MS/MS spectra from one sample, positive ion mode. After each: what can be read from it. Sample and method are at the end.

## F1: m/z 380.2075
60.0813|16 (C3H10N+); 85.0287|100 (C4H5O2+); 86.0320|2; 117.0698|3; 144.1022|6 (C7H14NO2+); 145.1014|24 (C11H13+); 146.1050|1; 163.0756|1; 173.0964|12 (C12H13O+); 174.0997|1; 191.1069|22 (C12H15O2+); 192.1104|1; 275.1279|71 (C16H19O4+); 276.1310|6; 380.2076|66 (C20H30NO6+ (precursor))
Interpretation: C20H30NO6+; most likely C20H29NO6 as [M+H]+. No structure assigned. RT 165 s.
Ranked candidates for C20H29NO6 [M+H]+: 0.12 CC(Cc1ccc(C(C)C(=O)O)cc1)C(=O)OC(CC(=O)[O-])C[N+](C)(C)C (in silico); 0.06 CC(Cc1ccc(C(C)C(=O)OC(CC(=O)[O-])C[N+](C)(C)C)cc1)C(=O)O (in silico); 0.82 not listed

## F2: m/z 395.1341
85.0286|3; 95.0129|1; 100.0759|4; 117.0699|3; 141.0184|12 (C6H5O4+); 145.1014|14 (C11H13+); 163.0757|1; 169.1339|3; 173.0964|10 (C12H13O+); 191.1069|100 (C12H15O2+); 192.1103|5; 219.1018|6 (C13H15O3+); 331.1177|1; 377.2442|1
Interpretation: Composition C19H23O9+; not identified further. RT 165 s.
Ranked candidates for C19H24O10 [M+H-H2O]+: 0.30 CC(Cc1ccc(C(C)C(=O)OC2OC(C(=O)O)C(O)C(O)C2O)cc1)C(=O)O; 0.70 not listed

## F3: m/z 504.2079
85.0286|3; 109.0649|1; 113.0235|2; 127.0755|2; 131.0341|1; 141.0183|3; 151.0755|2; 153.0549|6 (C8H9O3+); 169.0863|2; 185.0812|5 (C9H13O4+); 197.0811|100 (C10H13O4+); 198.0844|4; 246.0318|8; 247.0395|16; 248.0437|2; 261.1122|4 (C15H17O4+); 282.0084|5 (C7H8NO11+); 293.1382|27 (C16H21O5+); 294.1415|2; 310.0040|6 (C8H8NO12+); 328.0145|2
Interpretation: C22H34NO12+; most likely C22H30O12 as [M+NH4]+. No structure assigned. RT 166 s.

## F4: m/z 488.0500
73.0287|4; 85.0286|39 (C4H5O2+); 95.0128|2; 97.0286|3; 113.0235|12 (C5H5O3+); 123.1170|3; 125.0964|4 (C8H13O+); 131.0341|14 (C5H7O4+); 141.0184|14 (C6H5O4+); 159.0293|4; 197.0810|20 (C10H13O4+); 198.0846|3; 203.1101|12; 220.1371|5; 230.0370|32 (C13H9ClNO+); 231.0449|100; 232.0484|6; 246.0318|8 (C13H9ClNO2+); 247.0394|16; 248.0288|4; 249.0366|10 (C6H14ClO8+); 266.0136|63 (C13H10Cl2NO+); 267.0167|3; 275.0344|5; 277.0312|4 (C7H14ClO9+); 282.0083|2; 284.0054|8 (C10H6NO9+); 293.1382|5; 294.0108|45; 310.0048|7 (C14H10Cl2NO3+); 311.0064|10; 311.9975|72 (C17H8Cl2NO+); 312.2160|3; 313.0017|4; 330.0094|3; 447.3466|3
Interpretation: C20H20Cl2NO9+; most likely C20H19Cl2NO9 as [M+H]+. No structure assigned. RT 167 s.

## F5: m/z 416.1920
85.0287|5 (C4H5O2+); 105.0701|5 (C8H9+); 107.0493|1; 113.0234|3; 117.0700|4 (C9H9+); 131.0341|2; 141.0184|9 (C6H5O4+); 147.0807|9 (C10H11O+); 151.0756|2; 159.0291|3; 159.1172|75 (C12H15+); 160.1204|3; 163.0756|27 (C10H11O2+); 164.0793|1; 177.0912|3; 187.1120|5 (C13H15O+); 201.1274|1; 205.1227|100 (C13H17O2+); 206.1260|5; 299.1270|1; 317.1392|1
Interpretation: C19H30NO9+; most likely C19H26O9 as [M+NH4]+. No structure assigned. RT 179 s.

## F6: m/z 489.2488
81.0702|10 (C6H9+); 85.0287|23 (C4H5O2+); 95.0857|9 (C7H11+); 107.0857|8 (C8H11+); 109.1014|9 (C8H13+); 119.0858|9 (C9H11+); 121.1015|8 (C9H13+); 131.0858|15 (C10H11+); 133.1014|48 (C10H13+); 135.1170|13 (C10H15+); 141.0183|15 (C6H5O4+); 145.1014|22 (C11H13+); 147.1171|15 (C11H15+); 149.0964|8 (C10H13O+); 157.1015|16 (C12H13+); 159.1171|15 (C12H15+); 171.1172|11 (C13H15+); 185.0961|9 (C13H13O+); 185.1326|11 (C14H17+); 187.1121|9 (C13H15O+); 213.1279|9 (C15H17O+); 231.0448|10; 251.1795|8 (C19H23+); 253.1954|25 (C19H25+); 267.2108|15 (C20H27+); 271.2054|8 (C19H27O+); 277.1950|31 (C21H25+); 283.2058|18 (C20H27O+); 285.2213|9 (C20H29O+); 294.9914|11; 295.2055|100 (C21H27O+); 295.9878|9; 296.2087|10; 313.2160|61 (C21H29O2+); 471.2381|9 (C27H35O7+ (H2O lost)); 489.2498|20 (C27H37O8+ (precursor))
Interpretation: Composition C27H37O8+; not identified further. RT 182 s.

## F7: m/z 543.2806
81.0702|8 (C6H9+); 85.0286|15 (C4H5O2+); 95.0857|9 (C7H11+); 105.0701|8 (C8H9+); 107.0857|14 (C8H11+); 113.0236|9 (C5H5O3+); 119.0857|8 (C9H11+); 121.1014|10 (C9H13+); 123.0806|8 (C8H11O+); 131.0342|9 (C5H7O4+); 133.1012|11 (C10H13+); 141.0184|99 (C6H5O4+); 145.1014|8 (C11H13+); 147.1170|16 (C11H15+); 149.1327|7 (C11H17+); 155.0859|7 (C12H11+); 157.1015|10 (C12H13+); 159.0291|27 (C6H7O5+); 159.1172|12 (C12H15+); 161.0964|11 (C11H13O+); 171.1168|7 (C13H15+); 175.1120|16 (C12H15O+); 253.1954|58 (C19H25+); 265.1949|9 (C20H25+); 271.2057|76 (C19H27O+); 277.1950|10 (C21H25+); 283.2055|21 (C20H27O+); 287.2006|15 (C19H27O2+); 289.2161|77 (C19H29O2+); 295.2054|37 (C21H27O+); 301.2159|30 (C20H29O2+); 313.2160|41 (C21H29O2+); 331.2269|88 (C21H31O3+); 332.2299|9; 349.2381|100 (C21H33O4+); 350.2413|9
Interpretation: C27H43O11+; most likely C27H42O11 as [M+H]+. No structure assigned. RT 183 s.
Ranked candidates for C27H42O11 [M+H]+: 0.16 CC12CCC(OC3OC(C(=O)O)C(O)C(O)C3O)CC1CCC1C2C(=O)CC2(C)C1CCC2(O)C(O)CO; 0.07 Cortolone-3-glucuronide, CC12CC(OC3OC(C(=O)O)C(O)C(O)C3O)CCC1CCC1C2C(=O)CC2(C)C1CCC2(O)C(O)CO; 0.04 CC12CCC(O)CC1CCC1C2C(O)CC2(C)C1CCC2(O)C(=O)COC1OC(C(=O)O)C(O)C(O)C1O; 0.73 not listed

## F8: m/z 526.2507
57.0704|2; 73.0288|2; 81.0701|2; 83.0858|8 (C6H11+); 85.0286|29 (C4H5O2+); 95.0129|3; 95.0856|2; 97.0286|3; 103.0391|3; 113.0235|6 (C5H5O3+); 113.0599|2; 131.0341|5 (C5H7O4+); 139.1484|2; 141.0184|100 (C6H5O4+); 142.0218|3; 149.1328|2; 159.0291|36 (C6H7O5+); 161.0965|4; 177.0397|8 (C6H9O6+); 253.1952|6 (C19H25+); 254.1983|2; 269.1903|2; 271.2057|12 (C19H27O+); 272.2092|4; 283.2057|3; 287.2003|3; 295.2051|3; 296.2090|2; 313.2159|6 (C21H29O2+); 314.2191|3; 317.0504|6; 331.2269|17 (C21H31O3+); 332.2302|8; 349.2380|15 (C21H33O4+); 350.2412|6; 447.3469|2
Interpretation: C22H40NO13+; most likely C22H36O13 as [M+NH4]+. No structure assigned. RT 186 s.

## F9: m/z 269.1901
67.0547|24 (C5H7+); 79.0546|8 (C6H7+); 81.0702|98 (C6H9+); 91.0544|10 (C7H7+); 93.0700|17 (C7H9+); 95.0857|12 (C7H11+); 97.0650|22 (C6H9O+); 105.0701|15 (C8H9+); 107.0857|18 (C8H11+); 119.0857|15 (C9H11+); 121.1012|9 (C9H13+); 123.0805|8 (C8H11O+); 131.0857|16 (C10H11+); 133.1013|19 (C10H13+); 143.0857|12 (C11H11+); 145.1014|22 (C11H13+); 147.1170|8 (C11H15+); 149.0964|17; 149.1328|13 (C11H17+); 155.0858|13 (C12H11+); 157.1015|27 (C12H13+); 159.1171|22 (C12H15+); 169.1013|10 (C13H13+); 171.1171|11 (C13H15+ (C6H10O lost)); 173.1328|12 (C13H17+ (C6H8O lost)); 185.1327|16 (C14H17+ (C5H8O lost)); 187.1121|12 (C13H15O+ (C6H10 lost)); 195.1171|15 (C15H15+ (C4H10O lost)); 201.1274|8; 203.1434|13; 205.1230|10; 209.1334|10 (C16H17+ (C3H8O lost)); 211.1486|14 (C16H19+ (C3H6O lost)); 233.1179|15; 251.1799|45 (C19H23+ (H2O lost)); 269.1901|100 (C19H25O+ (precursor))
Interpretation: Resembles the [M+H-H2O]+ spectrum of Dehydroepiandrosterone (CC12CCC3C(CC=C4CC(O)CCC43C)C1CCC2=O, m/z 271.2056); the precursor differs by -H2. That gives C19H25O+. The scaffold is a hypothesis. RT 186 s.

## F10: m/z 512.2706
57.0340|2; 57.0704|2; 61.0289|4 (C2H5O2+); 69.0339|6 (C4H5O+); 71.0495|2; 73.0288|3; 81.0338|2; 81.0701|3; 83.0858|15 (C6H11+); 85.0286|100 (C4H5O2+); 86.0319|2; 91.0391|9 (C3H7O3+); 95.0130|3; 97.0286|27 (C5H5O2+); 99.0443|4 (C5H7O2+); 103.0393|4; 109.0286|6 (C6H5O2+); 113.0235|2; 127.0391|47 (C6H7O3+); 131.0340|2; 139.1483|8 (C10H19+); 141.0184|85 (C6H5O4+); 142.0219|2; 145.0497|96 (C6H9O4+); 146.0532|2; 151.0755|4; 159.0291|19 (C6H7O5+); 163.0604|26 (C6H11O5+); 177.0399|3; 212.0744|2; 253.1953|2; 299.2000|4 (C20H27O2+); 300.2037|2; 317.2110|2; 321.0802|6; 447.3474|5
Interpretation: C22H42NO12+; most likely C22H38O12 as [M+NH4]+. No structure assigned. RT 186 s.

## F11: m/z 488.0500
57.0340|1; 71.0132|4; 73.0288|7 (C3H5O2+); 85.0286|21 (C4H5O2+); 95.0129|3; 97.0285|2; 99.0079|2; 101.0235|2; 103.0390|3; 113.0234|12 (C5H5O3+); 131.0340|8 (C5H7O4+); 141.0183|17 (C6H5O4+); 159.0290|6 (C6H7O5+); 230.0370|36 (C13H9ClNO+); 231.0448|100; 232.0482|6; 266.0135|70 (C13H10Cl2NO+); 267.0166|4; 294.0092|20 (C14H10Cl2NO2+); 312.0184|21 (C14H12Cl2NO3+); 312.1618|2; 447.3453|1; 470.0415|2
Interpretation: C20H20Cl2NO9+; most likely C20H19Cl2NO9 as [M+H]+. No structure assigned. RT 191 s.

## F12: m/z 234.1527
55.0548|12 (C4H7+); 61.0112|23 (C2H5S+); 67.0547|10 (C5H7+); 69.0703|21 (C5H9+); 71.0496|24 (C4H7O+); 79.0546|11 (C6H7+); 81.0702|28 (C6H9+); 83.0858|8 (C6H11+); 91.0544|11 (C7H7+); 93.0701|18 (C7H9+); 95.0857|14 (C7H11+); 97.0286|12 (C5H5O2+); 97.0650|10 (C6H9O+); 97.1013|40 (C7H13+); 105.0700|11 (C8H9+); 107.0858|10 (C8H11+); 109.1014|14 (C8H13+); 111.1169|10 (C8H15+); 115.0578|17 (C6H11S+); 121.1013|32 (C9H13+); 125.0963|39 (C8H13O+); 129.0733|10 (C7H13S+); 131.0857|11; 133.0651|13; 133.1013|11 (C10H13+); 139.0757|11; 139.1119|98 (C9H15O+ (C2H9NOS lost)); 145.1015|9; 151.1120|8 (C10H15O+ (CH9NOS lost)); 157.1227|31 (C9H17O2+ (C2H7NS lost)); 167.0707|10; 169.1014|8; 173.0962|13; 187.1120|15; 215.1073|13; 217.1261|100 (C11H21O2S+ (NH3 lost))
Interpretation: C11H24NO2S+; most likely C11H20O2S as [M+NH4]+. No structure assigned. RT 193 s.

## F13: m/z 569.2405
73.0288|22 (C3H5O2+); 85.0286|65 (C4H5O2+); 95.0856|14 (C7H11+); 107.0856|21 (C8H11+); 109.1014|13 (C8H13+); 113.0235|30 (C5H5O3+); 121.0649|13 (C8H9O+); 131.0341|30 (C5H7O4+); 135.0806|25 (C9H11O+); 141.0184|44 (C6H5O4+); 147.0807|66 (C10H11O+); 153.0912|20 (C9H13O2+); 159.0293|15; 159.0810|17; 161.0963|19 (C11H13O+); 171.0808|35 (C12H11O+); 173.0964|24 (C12H13O+); 185.0963|25 (C13H13O+); 187.0756|16 (C12H11O2+); 211.1123|15; 223.1119|15 (C16H15O+); 237.1277|43; 239.1431|13 (C17H19O+); 263.1435|22; 277.1587|28 (C20H21O+); 278.1657|13 (C20H22O+•); 279.1742|100 (C20H23O+); 291.1740|34 (C21H23O+); 301.1586|15 (C22H21O+); 307.1688|25 (C21H23O2+); 309.1848|24 (C21H25O2+); 319.1694|44 (C19H24FO3+); 325.1805|15; 337.1801|58; 355.1909|88; 373.2018|40
Interpretation: C28H38FO11+; most likely C28H37FO11 as [M+H]+. No structure assigned. Class: Steroids and steroid derivatives. RT 194 s.
Ranked candidates for C28H37FO11 [M+H]+: 0.40 CC1CC2C3CCC4=CC(=O)C=CC4(C)C3(F)C(O)CC2(C)C1(O)C(=O)COC1OC(C(=O)O)C(O)C(O)C1O; 0.08 CC1CC2C3CCC4=CC(=O)C=CC4(C)C3(F)C(O)CC2(C)C1(O)C(=O)COC(=O)C1OC(O)C(O)C(O)C1O; 0.04 CC1CC2C3CCC4=CC(=O)C=CC4(C)C3(F)C(O)CC2(C)C1(OC1OC(C(=O)O)C(O)C(O)C1O)C(=O)CO; 0.48 not listed

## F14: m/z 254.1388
105.0335|5 (C7H5O+); 107.0493|1; 117.0699|2; 135.0808|1; 145.1015|20 (C11H13+); 155.0846|1; 163.0758|30 (C10H11O2+ (C3H9NO2 lost)); 164.0795|1; 173.0965|9 (C12H13O+ (CH7NO3 lost)); 190.1226|2; 191.1069|100 (C12H15O2+ (CH5NO2 lost)); 192.1113|6; 209.0967|7; 219.1021|93 (C13H15O3+ (H2O + NH3 lost)); 220.1048|6; 254.1392|41 (C13H20NO4+ (precursor))
Interpretation: Ibuprofen carboxy acid, CC(Cc1ccc(C(C)C(=O)O)cc1)C(=O)O; C13H16O4, [M+NH4]+. No standard was run. Class: Phenylpropanoic acids. RT 198 s.
Ranked candidates for C13H16O4 [M+NH4]+: 0.92 Ibuprofen carboxy acid, CC(Cc1ccc(C(C)C(=O)O)cc1)C(=O)O; 0.08 not listed

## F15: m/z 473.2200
73.0288|2; 85.0286|5 (C4H5O2+); 113.0234|2; 117.0698|3; 127.0755|2; 131.0340|2; 141.0182|1; 145.1013|15 (C11H13+); 153.0911|1; 155.0857|1; 163.0756|16 (C10H11O2+); 165.0913|58 (C10H13O2+); 166.0947|10; 173.0963|7 (C12H13O+); 180.1021|2; 191.1068|100 (C12H15O2+); 192.1103|4; 219.1020|62 (C13H15O3+); 220.1053|3; 230.0374|1; 231.0446|4; 233.0412|2; 261.1486|6 (C16H21O3+); 262.1520|2; 266.0135|1; 277.9944|4; 278.9980|4; 279.1589|7 (C16H23O4+); 279.9919|3; 280.1624|2; 294.0075|1; 296.0051|16; 297.0084|14; 298.0022|10; 447.3472|2
Interpretation: Composition C26H33O8+; not identified further. Class: Phenylpropanoic acids. RT 198 s.

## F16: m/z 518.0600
57.0340|1; 69.0339|1; 75.0444|1; 85.0286|24 (C4H5O2+); 95.0129|2; 97.0285|4; 113.0234|8 (C5H5O3+); 131.0340|10 (C5H7O4+); 141.0183|14 (C6H5O4+); 159.0291|3; 190.9662|1; 196.0757|1; 225.0787|5; 232.0526|16 (C13H11ClNO+); 245.0237|3; 246.0316|9 (C13H9ClNO2+); 254.0809|3; 260.0473|59 (C14H11ClNO2+); 261.0550|100 (C17H9O3+); 262.0589|6; 263.9977|3; 289.0497|1; 296.0239|33 (C14H12Cl2NO2+); 297.0272|2; 307.0598|3; 324.0190|75 (C15H12Cl2NO3+); 325.0221|5; 342.0300|24 (C15H14Cl2NO4+); 343.0335|2; 447.3481|1; 500.0515|2
Interpretation: C21H22Cl2NO10+; most likely C21H21Cl2NO10 as [M+H]+. No structure assigned. RT 205 s.

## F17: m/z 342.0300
60.0813|2; 69.0703|2; 79.0544|1; 81.0701|2; 85.0286|5 (C4H5O2+); 93.0700|1; 95.0856|2; 107.0857|1; 119.0854|1; 121.1013|2; 130.0496|1; 139.1120|2; 196.0755|1; 197.0840|1; 225.0787|5; 232.0527|16 (C13H11ClNO+); 245.0238|6; 246.0318|17 (C13H9ClNO2+ (C2H5ClO2 lost)); 254.0824|1; 260.0474|67 (C14H11ClNO2+ (CH3ClO2 lost)); 261.0551|100 (C14H12ClNO2+•); 262.0591|7; 263.9977|2; 296.0240|19 (C14H12Cl2NO2+ (CH2O2 lost)); 297.0276|1; 307.0602|4; 324.0190|6 (C15H12Cl2NO3+ (H2O lost)); 342.0299|4 (C15H14Cl2NO4+ (precursor))
Interpretation: C15H14Cl2NO4+; most likely C15H13Cl2NO4 as [M+H]+. No structure assigned. RT 207 s.
Ranked candidates for C15H13Cl2NO4 [M+H]+: 0.25 3'-hydroxy-4'-methoxydiclofenac, COc1cc(Cl)c(Nc2ccccc2CC(=O)O)c(Cl)c1O; 0.06 COc1cc(Cl)c(Nc2ccc(O)cc2CC(=O)O)c(Cl)c1 (in silico); 0.05 COc1ccc(Nc2c(Cl)cc(O)cc2Cl)c(CC(=O)O)c1 (in silico); 0.64 not listed

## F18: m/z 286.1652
60.0813|7 (C3H10N+); 79.0545|7 (C6H7+); 81.0701|10 (C6H9+); 85.0286|66 (C4H5O2+); 93.0699|8 (C7H9+); 105.0701|10 (C8H9+); 107.0493|9 (C7H7O+); 107.0856|8 (C8H11+); 121.0650|23 (C8H9O+); 121.1012|7 (C9H13+); 123.0806|9 (C8H11O+); 130.0502|7 (C5H8NO3+); 131.0856|20 (C10H11+); 135.0806|13 (C9H11O+); 145.1015|25 (C11H13+); 147.0806|7 (C10H11O+); 149.0600|16 (C9H9O2+); 149.0964|13 (C10H13O+); 155.0858|15 (C12H11+); 159.1169|8 (C12H15+); 163.1118|10 (C11H15O+); 169.1014|26 (C13H13+); 171.0810|8 (C12H11O+); 171.1171|10 (C13H15+); 173.0963|37 (C12H13O+); 187.1119|54 (C13H15O+ (CH9NO4 lost)); 189.1276|24 (C13H17O+ (CH7NO4 lost)); 191.1069|55 (C12H15O2+ (C2H9NO3 lost)); 197.0961|8 (C14H13O+ (H11NO4 lost)); 205.1226|25 (C13H17O2+ (CH7NO3 lost)); 215.1071|76 (C14H15O2+ (H9NO3 lost)); 227.1283|10 (C12H19O4+ (C2H5NO lost)); 233.1175|100 (C14H17O3+ (2 H2O + NH3 lost)); 234.1208|8; 240.1057|7; 251.1279|45 (C14H19O4+ (H2O + NH3 lost))
Interpretation: Fragments are those of a acylcarnitine. Mass fits CAR 7:2;O, C14H23NO5, as [M+H]+. RT 207 s.

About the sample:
Sample origin: Homo sapiens
MS platform: Q Exactive
Study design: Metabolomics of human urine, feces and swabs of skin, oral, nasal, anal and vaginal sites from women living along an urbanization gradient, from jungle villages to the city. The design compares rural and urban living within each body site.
Clinical group: healthy
Method: C18 positive ESI, Q Exactive
Extract: methanol
Material: urine
Project: Amerindians UrbanizationGradient
Accession: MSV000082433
